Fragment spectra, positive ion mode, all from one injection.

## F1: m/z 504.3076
(119.0848,20)
(121.1023,18)
(122.0730,23)
(123.0723,21)
(159.1164,29)
(205.1932,19)
(271.2413,48) C20H31+
(289.2457,18)
(332.2941,40) C22H38NO+
(363.2900,876) C23H39O3+
(383.2834,41)
(469.3340,19)
(486.3049,49)
(504.3109,999) C25H47NO7P+ precursor
Which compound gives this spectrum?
[M+H]+ of LPE 20:3, C25H46NO7P (rule-based lipid annotation). Elutes at 101 s.

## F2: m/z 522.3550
(86.0969,14)
(104.1072,45) C5H14NO+
(124.9996,21) C2H6O4P+
(184.0732,485) C5H15NO4P+
(339.2900,14)
(504.3477,121) C26H51NO6P+ (loss of H2O)
(520.6929,11)
(522.3565,999) C26H53NO7P+ precursor
Identity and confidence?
Fragments are those of a lysophosphatidylcholine. Mass fits LPC 18:1, C26H52NO7P, as [M+H]+. Elutes at 101 s.

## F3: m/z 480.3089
(308.2952,50) C20H38NO+
(339.2889,671) C21H39O3+
(419.2581,36) C21H40O6P+ (loss of C2H7NO)
(462.2986,248) C23H45NO6P+ (loss of H2O)
(480.3100,999) C23H47NO7P+ precursor
Best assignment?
Level 3: LPE 18:1 | C23H46NO7P | [M+H]+. Elutes at 111 s.

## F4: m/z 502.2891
(339.2908,69) C21H39O3+
(379.2772,21)
(405.3536,50)
(422.3829,17)
(441.2359,107) C21H39NaO6P+ (loss of C2H7NO)
(443.2494,49)
(459.2467,539) C21H41NaO7P+ (loss of C2H5N)
(485.3426,18)
(485.3548,14)
(502.2936,999) C23H46NNaO7P+ precursor
What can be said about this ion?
[M+Na]+ of LPE 18:1, C23H46NO7P; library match, given at the level the spectrum supports. Compound class: lysophosphatidylethanolamine. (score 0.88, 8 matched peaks). Elutes at 111 s.

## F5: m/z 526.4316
(89.0604,56)
(133.0859,116)
(177.1110,50)
(221.1395,19)
(239.1482,16)
(283.1731,19)
(327.2009,487) C14H31O8+
(509.4019,120) C27H57O8+ (loss of NH3)
(526.4311,999) C27H60NO8+ precursor
Best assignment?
Ion C27H60NO8+, likely [M+NH4]+ of C27H56O8; structure open. Class: Organooxygen compounds. Elutes at 116 s.

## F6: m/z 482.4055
(89.0607,123)
(133.0858,199)
(177.1122,117)
(195.1227,27)
(239.1491,33)
(283.1752,885) C12H27O7+
(465.3788,340) C25H53O7+ (loss of NH3)
(482.4041,999) C25H56NO7+ precursor
Which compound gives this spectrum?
Ion C25H56NO7+, likely [M+NH4]+ of C25H52O7; structure open. Elutes at 124 s.
Chance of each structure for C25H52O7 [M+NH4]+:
0.22 CCCCCCCCCCCCCOCCOCCOCCOCCOCCOCCO
0.10 CCCCCCCCCCCC(C)OCCOCCOCCOCCOCCOCCO (in silico)
0.68 something else

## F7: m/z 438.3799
(89.0605,144)
(133.0857,252)
(151.0960,31)
(177.1112,74)
(195.1220,45) C8H19O5+
(239.1485,999) C10H23O6+
(421.3530,537) C23H49O6+ (loss of NH3)
(438.3798,759) C23H52NO6+ precursor
Annotation?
Ion C23H52NO6+, likely [M+NH4]+ of C23H48O6; structure open. Class: Organooxygen compounds. Elutes at 128 s.
Chance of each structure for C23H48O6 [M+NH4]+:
0.20 2-[2-[2-[2-(2-tridecoxyethoxy)ethoxy]ethoxy]ethoxy]ethanol, CCCCCCCCCCCCCOCCOCCOCCOCCOCCO
0.08 CCCCCCCCCCCC(C)OCCOCCOCCOCCOCCO (in silico)
0.03 CC(C)CC(C)CCCC(C)CCOCCOCCOCCOCCOCCO
0.69 something else

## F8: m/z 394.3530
(89.0604,170)
(133.0858,194)
(151.0963,43) C6H15O4+
(177.1109,72)
(195.1225,999) C8H19O5+
(377.3260,725) C21H45O5+ (loss of NH3)
(394.3522,536) C21H48NO5+ precursor
Best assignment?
Ion C21H48NO5+, likely [M+NH4]+ of C21H44O5; structure open. Class: Organooxygen compounds. Elutes at 130 s.
Chance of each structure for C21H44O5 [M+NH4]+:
0.26 2-[2-[2-(2-tridecoxyethoxy)ethoxy]ethoxy]ethanol, CCCCCCCCCCCCCOCCOCCOCCOCCO
0.03 2-[2-[2-[2-(11-methyldodecoxy)ethoxy]ethoxy]ethoxy]ethanol, CC(C)CCCCCCCCCCOCCOCCOCCOCCO
0.71 something else

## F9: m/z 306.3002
(85.1030,26)
(89.0601,333)
(107.0694,999) C4H11O3+
(113.0574,21)
(219.1681,52)
(271.1578,49)
(289.2135,21)
(289.2743,830) C17H37O3+ (loss of NH3)
(306.3007,358) C17H40NO3+ precursor
What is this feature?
Ion C17H40NO3+, likely [M+NH4]+ of C17H36O3; structure open. Class: Organooxygen compounds. Elutes at 138 s.
Chance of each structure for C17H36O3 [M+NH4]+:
0.44 2-(2-tridecoxyethoxy)ethanol, CCCCCCCCCCCCCOCCOCCO
0.03 2-[2-(11-methyldodecoxy)ethoxy]ethanol, CC(C)CCCCCCCCCCOCCOCCO
0.53 something else

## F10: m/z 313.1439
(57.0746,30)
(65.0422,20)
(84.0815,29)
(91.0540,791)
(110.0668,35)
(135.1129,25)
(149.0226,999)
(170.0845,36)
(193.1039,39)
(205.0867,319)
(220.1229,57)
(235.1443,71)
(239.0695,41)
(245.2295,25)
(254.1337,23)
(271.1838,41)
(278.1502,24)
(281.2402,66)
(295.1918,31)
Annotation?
Unknown. Elutes at 149 s.

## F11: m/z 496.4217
(89.0601,82)
(133.0855,134)
(177.1107,86)
(195.1230,20)
(239.1484,22)
(283.1744,660) C12H27O7+
(479.3933,244) C26H55O7+ (loss of NH3)
(496.4199,999) C26H58NO7+ precursor
Identity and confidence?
Ion C26H58NO7+, likely [M+NH4]+ of C26H54O7; structure open. Elutes at 149 s.
Chance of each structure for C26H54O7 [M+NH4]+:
0.30 3,6,9,12,15,18-Hexaoxadotriacontan-1-ol, CCCCCCCCCCCCCCOCCOCCOCCOCCOCCOCCO
0.07 CCCCCCCCCCCCC(C)OCCOCCOCCOCCOCCOCCO (in silico)
0.63 something else

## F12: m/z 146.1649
(58.0681,50)
(72.0819,843) C4H10N+ (*CCCCN)
(75.0929,40)
(84.0820,197)
(112.1116,288)
(129.1378,284) C7H17N2+ (loss of NH3)
(146.1649,999) C7H20N3+ precursor
What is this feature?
[M+H]+, C7H19N3, NCCCCNCCCN, spermidine [level 2]. Class: Organic nitrogen compounds / Organonitrogen compounds. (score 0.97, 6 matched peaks). Elutes at 151 s.

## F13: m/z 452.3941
(89.0606,119)
(133.0858,198)
(151.0953,23)
(177.1105,53)
(195.1221,30)
(239.1488,999) C10H23O6+
(435.3682,458) C24H51O6+ (loss of NH3)
(452.3936,925) C24H54NO6+ precursor
Best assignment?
Ion C24H54NO6+, likely [M+NH4]+ of C24H50O6; structure open. Class: Organooxygen compounds. Elutes at 152 s.
Chance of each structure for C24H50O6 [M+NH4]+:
0.43 CCCCCCCCCCCCCCOCCOCCOCCOCCOCCO
0.05 CCCCCCCCCCCCC(C)OCCOCCOCCOCCOCCO (in silico)
0.52 something else

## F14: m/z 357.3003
(55.0570,27)
(67.0564,29)
(69.0719,41)
(81.0708,43) C6H9+
(83.0864,41) C6H11+
(93.0704,30) C7H9+
(95.0857,57) C7H11+
(97.1014,34) C7H13+
(107.0855,30) C8H11+
(109.1012,31) C8H13+
(121.1016,111) C9H13+
(123.1166,23) C9H15+
(135.1164,120) C10H15+
(149.1319,63) C11H17+
(151.1477,27) C11H19+
(163.1471,29) C12H19+
(165.1639,27) C12H21+
(177.1642,24) C13H21+
(247.2412,396) C18H31+
(265.2529,708) C18H33O+ (loss of C3H8O3)
(283.2642,110) C18H35O2+ (loss of C3H6O2)
(339.2899,908) C21H39O3+ (loss of H2O)
(357.2996,999) C21H41O4+ precursor
What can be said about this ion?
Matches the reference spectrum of MG 18:1: C21H40O4, ion [M+H]+. Double-bond position and branching are not determined. Elutes at 166 s.

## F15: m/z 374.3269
(67.0562,21)
(69.0720,29)
(81.0712,31)
(83.0866,34)
(95.0868,47)
(97.1012,30)
(109.1012,33)
(121.1011,90) C9H13+
(123.1165,20)
(135.1163,112) C10H15+
(149.1311,56)
(151.1480,26)
(163.1476,28)
(165.1631,23)
(177.1632,20)
(247.2421,329) C18H31+
(265.2527,759) C18H33O+
(283.2621,140) C18H35O2+ (loss of C3H9NO2)
(339.2900,999) C21H39O3+ (loss of H2O + NH3)
(357.3007,990) C21H41O4+ (loss of NH3)
(374.3269,358) C21H44NO4+ precursor
Annotation?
Lipid MG 18:1 (C21H40O4, [M+NH4]+); chains and positions are not fixed. Elutes at 175 s.

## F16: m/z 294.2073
(57.0705,71) C4H9+
(89.0594,89)
(145.0853,65) C7H13O3+
(147.0539,33)
(151.0454,49)
(157.0459,151)
(161.0960,999) C11H13O+
(168.0728,52)
(168.0975,35)
(175.1044,36)
(179.1063,108) C11H15O2+
(203.1069,380)
(221.1162,684) C13H17O3+ (loss of C4H11N)
(234.0772,82)
(234.1204,41)
(235.1610,31)
(236.1527,41)
(252.1758,64)
(259.0145,43)
(259.1195,65)
(259.1701,22)
(259.1917,86)
(277.1817,539) C17H25O3+ (loss of NH3)
(277.2069,112)
(277.2280,22)
(277.2398,45)
(294.2078,501) C17H28NO3+ precursor
Which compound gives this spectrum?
Ion formula C17H28NO3+; adduct and structure open. Elutes at 182 s.

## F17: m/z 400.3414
(67.0553,47) C5H7+
(81.0706,68) C6H9+
(83.0866,25)
(88.1134,73)
(93.0713,26)
(95.0856,70) C7H11+
(109.1026,54)
(119.0871,29)
(121.1008,66) C9H13+
(123.1159,39)
(133.1009,55) C10H13+
(135.1172,48) C10H15+
(137.1316,28)
(147.1145,47)
(149.1329,33)
(161.1316,85) C12H17+
(175.1473,63) C13H19+
(177.1625,32)
(191.1796,41) C14H23+
(193.1936,49)
(207.2119,37)
(273.2578,544) C20H33+
(291.2671,999) C20H35O+
(293.2842,32)
(309.2762,39)
(365.3035,891) C23H41O3+ (loss of H2O + NH3)
(383.3146,835) C23H43O4+ (loss of NH3)
(400.3403,485) C23H46NO4+ precursor
Identity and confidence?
Ion formula C23H46NO4+; adduct and structure open. Elutes at 188 s.

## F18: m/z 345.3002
(57.0716,43)
(71.0860,40)
(83.0865,24)
(85.1015,29)
(95.0855,45) C7H11+
(123.1190,32)
(253.2527,253) C17H33O+ (loss of C3H8O3)
(262.9849,20)
(271.2633,42) C17H35O2+ (loss of C3H6O2)
(285.1727,40)
(327.2900,999) C20H39O3+ (loss of H2O)
(328.0818,75)
(345.2990,292) C20H41O4+ precursor
What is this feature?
Ion formula C20H41O4+; adduct and structure open. Elutes at 189 s.

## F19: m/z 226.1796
(55.0198,24)
(55.0580,43)
(57.0701,50) C4H9+
(67.0565,90)
(79.0546,44) C6H7+
(81.0725,89)
(83.9987,15)
(84.0818,67) C5H10N+
(91.0538,31) C7H7+
(93.0699,32) C7H9+
(95.0837,36)
(99.0777,16)
(105.0690,34) C8H9+
(107.0852,77) C8H11+
(111.0801,43) C7H11O+
(131.0846,144) C10H11+ (loss of C3H13NO2)
(135.1218,48)
(142.9367,64)
(143.1210,30)
(143.1525,196)
(147.1174,75) C11H15+ (loss of C2H9NO2)
(149.1358,20)
(163.1459,74)
(173.1331,398) C13H17+ (loss of 2 H2O + NH3)
(184.1106,34)
(208.1740,273)
(209.1547,267) C13H21O2+ (loss of NH3)
(226.1801,999) C13H24NO2+ precursor
Annotation?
Ion formula C13H24NO2+; adduct and structure open. Elutes at 197 s.

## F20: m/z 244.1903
(55.0582,99)
(57.0710,41) C4H9+
(69.0713,77)
(81.0704,79) C6H9+
(82.9988,29)
(83.0851,74) C6H11+
(93.0688,29) C7H9+
(95.0858,65) C7H11+
(97.1016,94) C7H13+
(107.0865,104) C8H11+
(121.1022,101) C9H13+
(124.0225,35)
(143.0243,44)
(143.0591,38)
(163.1477,374) C12H19+ (loss of CH7NO3)
(180.1748,66) C12H22N+ (loss of CH2O2 + H2O)
(181.1575,323) C12H21O+ (loss of CH5NO2)
(184.0797,86)
(185.0926,29)
(198.1826,84)
(198.1987,34)
(203.0744,30)
(208.1623,38)
(209.1567,56)
(226.1807,227) C13H24NO2+ (loss of H2O)
(227.1251,61)
(227.1640,550) C13H23O3+ (loss of NH3)
(244.1905,999) C13H26NO3+ precursor
Which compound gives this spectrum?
Ion formula C13H26NO3+; adduct and structure open. Elutes at 197 s.

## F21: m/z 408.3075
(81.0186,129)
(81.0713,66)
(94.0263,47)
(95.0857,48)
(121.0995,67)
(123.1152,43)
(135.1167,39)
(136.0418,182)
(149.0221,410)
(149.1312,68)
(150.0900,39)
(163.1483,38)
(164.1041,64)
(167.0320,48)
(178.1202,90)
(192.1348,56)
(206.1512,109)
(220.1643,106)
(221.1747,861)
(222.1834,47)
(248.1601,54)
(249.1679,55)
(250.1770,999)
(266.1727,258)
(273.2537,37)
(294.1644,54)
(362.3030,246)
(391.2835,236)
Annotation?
No confident match or formula. Elutes at 197 s.

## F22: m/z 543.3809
(59.0617,22)
(149.0758,73)
(261.1183,20)
(294.2793,61) C19H36NO+
(319.2637,43) C21H35O2+
(336.2902,198) C21H38NO2+
(413.3193,999) C23H45N2O2S+
(439.1913,52)
(439.2142,36)
(483.2025,30)
(508.3298,23)
(525.3727,394) C29H53N2O4S+ (loss of H2O)
(543.3778,489) C29H55N2O5S+ precursor
Best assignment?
Ion C29H55N2O5S+, likely [M+H]+ of C29H54N2O5S; structure open. Class: Fatty Acyls. Elutes at 201 s.
Chance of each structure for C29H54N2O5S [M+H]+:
0.17 CCCCCCCCC=CCCCCCCCC(=O)SCCNC(=O)CCNC(=O)C(O)C(C)(C)CO (in silico)
0.83 something else

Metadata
Species: Homo sapiens
Treatment: BSA-oleate
Genotype: PNPLA3 I148M variant overexpression
Dose: 200 µM oleate for 24 h
Medium: delipidated serum DMEM
Material: HuH-7_Lok liver cell line cells
Strain: HuH-7_Lok
Project: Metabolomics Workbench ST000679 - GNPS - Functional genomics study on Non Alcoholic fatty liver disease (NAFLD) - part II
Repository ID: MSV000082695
